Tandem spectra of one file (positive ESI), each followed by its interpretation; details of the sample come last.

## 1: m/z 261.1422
MAJOR, over 25%:
84.0437 [C4H6NO+]; 86.0957 [C5H12N+]; 132.1006 [C6H14NO2+]; 197.1266 [C10H17N2O2+ (loss of CH2O2 + H2O)]; 243.1317 [C11H19N2O4+ (loss of H2O)]
MODERATE, 5 to 25%:
102.0540 [C4H8NO2+]; 129.0645 [C5H9N2O2+]; 141.0645 [C6H9N2O2+]; 225.1213 [C11H17N2O3+ (loss of 2 H2O)]
MINOR, up to 5%:
181.0954
Identity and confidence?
Ion C11H21N2O5+, likely [M+H]+ of C11H20N2O5; structure open. Likely class: Carboxylic acids and derivatives. Elutes at 39 s.
Ranked candidates for C11H20N2O5 [M+H]+: Glu-Leu, CC(C)CC(NC(=O)C(N)CCC(=O)O)C(=O)O 0.50; glutamylisoleucine, CCC(C)C(NC(=O)C(N)CCC(=O)O)C(=O)O 0.04; something else 0.46

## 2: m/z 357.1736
MAJOR, over 25%:
147.0751 [C5H11N2O3+]; 183.1112 [C9H15N2O2+]
MODERATE, 5 to 25%:
84.0437 [C4H6NO+]; 211.1058 [C10H15N2O3+]; 254.1475 [C12H20N3O3+]; 282.1420 [C13H20N3O4+ (loss of C2H5NO2)]
MINOR, up to 5%:
129.1010 [C6H13N2O+]; 138.0901; 155.1165
What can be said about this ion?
Ion C15H25N4O6+, likely [M+H]+ of C15H24N4O6; structure open. Elutes at 42 s.
Ranked candidates for C15H24N4O6 [M+H]+: CC(NC(=O)C(NC(=O)C1CCC(=O)N1)C(C)C)C(=O)NCC(=O)O (in silico) 0.10; something else 0.90

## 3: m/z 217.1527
MAJOR, over 25%:
86.0957 [C5H12N+]; 104.0696 [C4H10NO2+]
MODERATE, 5 to 25%:
86.0594 [C4H8NO+]; 87.0433 [C4H7O2+]; 182.1159 [C10H16NO2+ (loss of H2O + NH3)]; 217.1507 [C10H21N2O3+ (precursor)]
MINOR, up to 5%:
199.1418
What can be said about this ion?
The ion is C10H21N2O3+. Likely class: Carboxylic acids and derivatives. Elutes at 43 s.

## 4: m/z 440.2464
MAJOR, over 25%:
127.0854 [C6H11N2O+]; 155.0802 [C7H11N2O2+]; 169.1321 [C9H17N2O+]; 187.1060 [C8H15N2O3+]; 244.1270 [C10H18N3O4+]; 440.2469 [C20H34N5O6+ (precursor)]
MODERATE, 5 to 25%:
86.0593 [C4H8NO+]; 95.0595 [C5H7N2+]; 115.0855 [C5H11N2O+]; 167.0797 [C8H11N2O2+]; 183.1476 [C10H19N2O+]; 197.1266 [C10H17N2O2+]; 226.1170 [C10H16N3O3+]; 254.1475 [C12H20N3O3+]; 353.1787 [C16H25N4O5+ (loss of C4H9NO)]; 422.2376
MINOR, up to 5%:
86.0957; 140.0694; 171.0746 [C7H11N2O3+]; 227.1017; 343.1950 [C15H27N4O5+ (loss of C5H7NO)]
Best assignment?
Ion C20H34N5O6+, likely [M+H]+ of C20H33N5O6; structure open. Likely class: Polypeptides. Elutes at 44 s.
Ranked candidates for C20H33N5O6 [M+H]+: CC(NC(=O)C1CCCN1C(=O)CNC(=O)C(NC(=O)C1CCCN1)C(C)C)C(=O)O (in silico) 0.20; something else 0.80

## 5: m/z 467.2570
MAJOR, over 25%:
86.0594 [C4H8NO+]; 129.1010 [C6H13N2O+]; 171.0749 [C7H11N2O3+]; 268.1267 [C12H18N3O4+]; 297.1891 [C14H25N4O3+]; 311.1681 [C14H23N4O4+]; 339.1636 [C15H23N4O5+]; 396.1841 [C17H26N5O6+ (loss of C4H9N)]; 467.2575 [C21H35N6O6+ (precursor)]
MODERATE, 5 to 25%:
127.0856 [C6H11N2O+]; 141.1010 [C7H13N2O+]; 143.0801 [C6H11N2O2+]; 155.0802 [C7H11N2O2+]; 169.0956 [C8H13N2O2+]; 183.0748 [C8H11N2O3+]; 200.1375 [C9H18N3O2+]; 208.1062 [C10H14N3O2+]; 210.1217 [C10H16N3O2+]; 226.1168 [C10H16N3O3+]; 242.1477 [C11H20N3O3+]; 339.2010 [C18H29NO5+•]; 398.1956
What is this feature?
Ion C21H35N6O6+, likely [M+H]+ of C21H34N6O6; structure open. Elutes at 49 s.

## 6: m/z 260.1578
MAJOR, over 25%:
86.0958 [C5H12N+]; 101.0701 [C4H9N2O+]; 129.0647 [C5H9N2O2+]; 132.1007 [C6H14NO2+]; 143.1167 [C7H15N2O+]; 189.1217 [C8H17N2O3+ (loss of C3H5NO)]
MODERATE, 5 to 25%:
171.1114 [C8H15N2O2+ (loss of C3H7NO2)]; 215.1370 [C10H19N2O3+ (loss of CH3NO)]
Identity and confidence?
Ion C11H22N3O4+, likely [M+H]+ of C11H21N3O4; structure open. Likely class: Polypeptides. Elutes at 53 s.
Ranked candidates for C11H21N3O4 [M+H]+: Ala-Gly-Leu, CC(C)CC(NC(=O)CNC(=O)C(C)N)C(=O)O 0.45; Ala-Gly-Ile, CCC(C)C(NC(=O)CNC(=O)C(C)N)C(=O)O 0.07; something else 0.48

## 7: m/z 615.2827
MAJOR, over 25%:
615.2829 [C28H39N8O8+ (precursor)]
MODERATE, 5 to 25%:
87.0545 [C3H7N2O+]; 112.0859 [C5H10N3+]; 115.0492 [C4H7N2O2+]; 115.0856 [C5H11N2O+]; 136.0745 [C8H10NO+]; 197.1017 [C8H13N4O2+]; 254.1226 [C10H16N5O3+]; 271.1487 [C10H19N6O3+]; 275.1469; 289.1593 [C10H21N6O4+]; 452.2211 [C19H30N7O6+]
MINOR, up to 5%:
140.0806 [C6H10N3O+]; 152.0804 [C7H10N3O+]; 171.0743 [C7H11N2O3+]; 209.1023 [C9H13N4O2+]; 226.1279 [C9H16N5O2+]; 243.1541 [C9H19N6O2+]; 321.1534; 345.1418; 389.1904 [C18H25N6O4+]; 417.1830 [C16H27N5O8+•]
Annotation?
Ion C28H39N8O8+, likely [M+H]+ of C28H38N8O8; structure open. Likely class: Polypeptides. Elutes at 56 s.

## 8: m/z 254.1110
MAJOR, over 25%:
151.0854 [C8H11N2O+]; 152.0931 [C8H12N2O+•]; 153.1010 [C8H13N2O+]; 254.1113 [C11H16N3O4+ (precursor)]
MODERATE, 5 to 25%:
82.0646 [C5H8N+]; 123.0906 [C7H11N2+]; 143.1167; 164.1168 [C9H14N3+ (loss of C2H2O4)]; 210.1219 [C10H16N3O2+ (loss of CO2)]
MINOR, up to 5%:
84.0802 [C5H10N+]; 98.0593
What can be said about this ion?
The ion is C11H16N3O4+. Elutes at 61 s.

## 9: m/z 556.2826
MAJOR, over 25%:
120.0797 [C8H10N+]; 136.0745 [C8H10NO+]; 556.2834 [C27H38N7O6+ (precursor)]
MODERATE, 5 to 25%:
112.0858 [C5H10N3+]; 115.0854 [C5H11N2O+]; 175.1173 [C6H15N4O2+]; 229.1275 [C9H17N4O3+]; 283.1414 [C17H19N2O2+]; 303.1417 [C15H19N4O3+]; 485.2460 [C24H33N6O5+ (loss of C3H5NO)]
MINOR, up to 5%:
116.0698 [C5H10NO2+]; 158.0912 [C6H12N3O2+]; 186.1221 [C8H16N3O2+]; 187.1061 [C8H15N2O3+]; 206.0914 [C10H12N3O2+]; 296.1209 [C13H18N3O5+]; 311.1358 [C18H19N2O3+]; 321.1530 [C15H21N4O4+]; 392.1898 [C18H26N5O5+]; 450.2063 [C19H28N7O6+]; 467.2393; 539.2577 [C27H35N6O6+ (loss of NH3)]
Best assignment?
Ion C27H38N7O6+, likely [M+H]+ of C27H37N7O6; structure open. Likely class: Polypeptides. Elutes at 68 s.
Ranked candidates for C27H37N7O6 [M+H]+: CC(NC(=O)C(CCCNC(=N)N)NC(=O)C(Cc1ccc(O)cc1)NC(=O)C(N)Cc1ccccc1)C(=O)O (in silico) 0.18; something else 0.82

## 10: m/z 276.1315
MAJOR, over 25%:
120.0797 [C8H10N+]; 231.1108 [C13H15N2O2+ (loss of CH3NO)]; 259.1053 [C14H15N2O3+ (loss of NH3)]
MODERATE, 5 to 25%:
84.0437 [C4H6NO+]; 186.0897 [C12H12NO+ (loss of C2H6N2O2)]; 276.1305 [C14H18N3O3+ (precursor)]
Annotation?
The ion is C14H18N3O3+. Likely class: Carboxylic acids and derivatives. Elutes at 69 s.
Ranked candidates for C14H17N3O3 [M+H]+: Cyclo(S-Phe-S-Gln), NC(=O)CCC1NC(=O)C(Cc2ccccc2)NC1=O 0.30; something else 0.70

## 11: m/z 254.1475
MAJOR, over 25%:
98.0592 [C5H8NO+]; 98.0956 [C6H12N+]; 129.1011 [C6H13N2O+]; 209.1266 [C11H17N2O2+ (loss of CH3NO)]; 254.1475 [C12H20N3O3+ (precursor)]
MODERATE, 5 to 25%:
86.0957 [C5H12N+]; 115.0857 [C5H11N2O+]; 126.0537 [C6H8NO2+]; 143.1168 [C7H15N2O+]; 181.1318 [C10H17N2O+ (loss of C2H3NO2)]
MINOR, up to 5%:
141.0260; 169.1321; 195.1106; 236.1381 [C12H18N3O2+ (loss of H2O)]; 237.1204 [C12H17N2O3+ (loss of NH3)]
Annotation?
Best ion formula, uncertain: C12H20N3O3+. Elutes at 74 s.

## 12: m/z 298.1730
MAJOR, over 25%:
84.0801 [C5H10N+]; 86.0958 [C5H12N+]; 98.0956 [C6H12N+]; 167.1528 [C10H19N2+]; 195.1474 [C11H19N2O+]; 201.1215 [C9H17N2O3+ (loss of C5H7NO)]; 223.1423 [C12H19N2O2+ (loss of C2H5NO2)]; 298.1732 [C14H24N3O4+ (precursor)]
MODERATE, 5 to 25%:
167.0803 [C8H11N2O2+]
MINOR, up to 5%:
100.0749 [C5H10NO+]; 129.1010; 211.1420
Best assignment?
Best ion formula, uncertain: C14H24N3O4+. Elutes at 83 s.

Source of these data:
Organism: Homo sapiens
MS platform: Q Exactive
Preparation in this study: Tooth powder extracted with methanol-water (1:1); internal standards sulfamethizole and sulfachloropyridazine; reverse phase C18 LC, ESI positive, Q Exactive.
Material: tooth powder
Clinical group: no disease reported
Extract: methanol-water (1:1)
Method: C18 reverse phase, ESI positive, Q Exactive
Dataset: phase2 1000 teeth
MassIVE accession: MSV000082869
